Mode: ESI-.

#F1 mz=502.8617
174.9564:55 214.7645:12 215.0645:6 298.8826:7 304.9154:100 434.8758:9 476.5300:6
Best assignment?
Unknown. Elutes at 42 s. Energy setting: 25.

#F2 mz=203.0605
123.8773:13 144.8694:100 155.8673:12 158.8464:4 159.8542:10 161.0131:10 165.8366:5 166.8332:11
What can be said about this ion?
Not annotated. Elutes at 46 s. Energy setting: 25.

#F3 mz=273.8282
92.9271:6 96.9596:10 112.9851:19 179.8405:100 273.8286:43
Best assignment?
Unknown. Elutes at 49 s. Energy setting: 25.

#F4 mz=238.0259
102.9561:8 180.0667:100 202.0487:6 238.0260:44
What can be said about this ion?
No annotation. Elutes at 50 s. Energy setting: 25.

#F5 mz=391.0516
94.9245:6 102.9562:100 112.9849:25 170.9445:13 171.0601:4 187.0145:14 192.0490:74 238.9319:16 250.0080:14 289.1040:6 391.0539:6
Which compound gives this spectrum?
No annotation. Elutes at 51 s. Energy setting: 25.

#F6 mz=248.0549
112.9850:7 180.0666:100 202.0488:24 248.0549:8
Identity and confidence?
Not annotated. Elutes at 51 s. Energy setting: 25.

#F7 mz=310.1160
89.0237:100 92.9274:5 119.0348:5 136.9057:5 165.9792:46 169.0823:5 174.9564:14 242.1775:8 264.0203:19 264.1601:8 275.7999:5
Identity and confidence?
Unknown. Elutes at 60 s. Energy setting: 25.

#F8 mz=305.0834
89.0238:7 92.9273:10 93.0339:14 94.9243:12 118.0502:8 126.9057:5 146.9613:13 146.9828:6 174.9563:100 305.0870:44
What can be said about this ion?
No annotation. Elutes at 60 s. Energy setting: 25.

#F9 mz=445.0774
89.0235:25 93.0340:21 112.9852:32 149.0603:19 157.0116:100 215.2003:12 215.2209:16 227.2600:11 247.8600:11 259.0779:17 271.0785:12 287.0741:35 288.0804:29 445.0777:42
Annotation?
Unknown. Elutes at 62 s. Energy setting: 25.

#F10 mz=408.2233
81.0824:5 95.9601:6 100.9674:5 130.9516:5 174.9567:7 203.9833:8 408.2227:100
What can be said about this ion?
No annotation. Elutes at 68 s. Energy setting: 25.

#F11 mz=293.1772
89.0236:71 112.9854:15 156.8954:14 156.9986:15 157.0116:76 166.9246:7 193.1597:6[C13H21O-] 220.1482:17[C14H20O2-•] 221.1552:82[C14H21O2- (loss of C3H4O2)] 224.9393:6 236.1061:100[C13H16O4-•] 249.1882:7 252.9200:5 293.1783:37[C17H25O4- (precursor)]
Identity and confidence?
Likely formula C17H26O4 ([M-H]-, ion C17H25O4-). Elutes at 71 s. Energy setting: 25.

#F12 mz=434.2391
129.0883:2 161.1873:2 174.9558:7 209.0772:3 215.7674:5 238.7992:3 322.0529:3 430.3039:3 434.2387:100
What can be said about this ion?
Unassigned. Elutes at 73 s. Energy setting: 25.

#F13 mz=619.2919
152.9955:36[C3H6O5P-] 158.0685:4 241.0131:28[C6H10O8P-] 278.9157:7 303.2341:58[C20H31O2-] 315.0500:15[C9H16O10P-] 391.8834:4 396.0969:4 439.2301:5 619.2911:100[C29H48O12P- (precursor)]
Best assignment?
LPI 20:4, C29H49O12P, [M-H]-; lysophosphatidylinositol by its class-specific fragments. Elutes at 80 s. Energy setting: 25.

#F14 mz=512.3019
80.0687:4 214.7500:11 227.2022:100[C14H27O2-] 399.1367:5 452.2798:36[C21H43NO7P- (loss of C2H4O2)] 478.2679:6
Annotation?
Fragments are those of a lysophosphatidylcholine. Mass fits LPC 14:0, C22H46NO7P, as [M+HCOO]-. Elutes at 80 s. Energy setting: 25.

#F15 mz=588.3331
112.9856:7 146.1486:5 259.2443:8[C19H31-] 303.2342:100[C20H31O2-] 314.1012:5[C10H21NO8P-] 485.4754:5 528.3110:26[C27H47NO7P- (loss of C2H4O2)] 566.0185:7
What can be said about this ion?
lysophosphatidylcholine; LPC 20:4; C28H50NO7P; [M+HCOO]-. Elutes at 85 s. Energy setting: 25.

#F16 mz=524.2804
196.0379:9[C5H11NO5P-] 214.0493:12[C5H13NO6P-] 229.1961:9[C17H25-] 283.2445:49[C21H31-] 304.9175:5 327.2347:100[C22H31O2-] 524.2800:22[C27H43NO7P- (precursor)]
Best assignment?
Level 3: LPE 22:6 | C27H44NO7P | [M-H]-. Elutes at 85 s. Energy setting: 25.

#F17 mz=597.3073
84.9156:4 152.9958:64[C3H6O5P-] 161.8021:4 223.0029:5[C6H8O7P-] 241.0125:15[C6H10O8P-] 281.2493:30[C18H33O2-] 315.0505:28[C9H16O10P-] 597.3074:100[C27H50O12P- (precursor)]
What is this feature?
Lipid: LPI 18:1 (C27H51O12P, [M-H]-). Elutes at 86 s. Energy setting: 25.

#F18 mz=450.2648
253.2181:100[C16H29O2-] 450.2647:12[C21H41NO7P- (precursor)]
Which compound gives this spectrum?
Lipid: LPE 16:1 (C21H42NO7P, [M-H]-). Elutes at 88 s. Energy setting: 25.

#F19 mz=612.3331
214.2306:4 224.0699:16[C7H15NO5P-] 242.0816:5[C7H17NO6P-] 283.2441:30[C21H31-] 327.2344:79[C22H31O2-] 552.3121:100[C29H47NO7P- (loss of C2H4O2)]
What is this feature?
[M+HCOO]- of LPC 22:6, C30H50NO7P (rule-based lipid annotation). Elutes at 91 s. Energy setting: 25.

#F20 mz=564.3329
242.0808:4[C7H17NO6P-] 279.2340:100[C18H31O2-] 504.3127:51[C25H47NO7P- (loss of C2H4O2)]
What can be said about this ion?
LPC 18:2, C26H50NO7P, [M+HCOO]-; lysophosphatidylcholine by its class-specific fragments. Elutes at 91 s. Energy setting: 25.

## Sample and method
Source: Homo sapiens
Instrument: ABI Sciex 6600 TripleTOF
Preparation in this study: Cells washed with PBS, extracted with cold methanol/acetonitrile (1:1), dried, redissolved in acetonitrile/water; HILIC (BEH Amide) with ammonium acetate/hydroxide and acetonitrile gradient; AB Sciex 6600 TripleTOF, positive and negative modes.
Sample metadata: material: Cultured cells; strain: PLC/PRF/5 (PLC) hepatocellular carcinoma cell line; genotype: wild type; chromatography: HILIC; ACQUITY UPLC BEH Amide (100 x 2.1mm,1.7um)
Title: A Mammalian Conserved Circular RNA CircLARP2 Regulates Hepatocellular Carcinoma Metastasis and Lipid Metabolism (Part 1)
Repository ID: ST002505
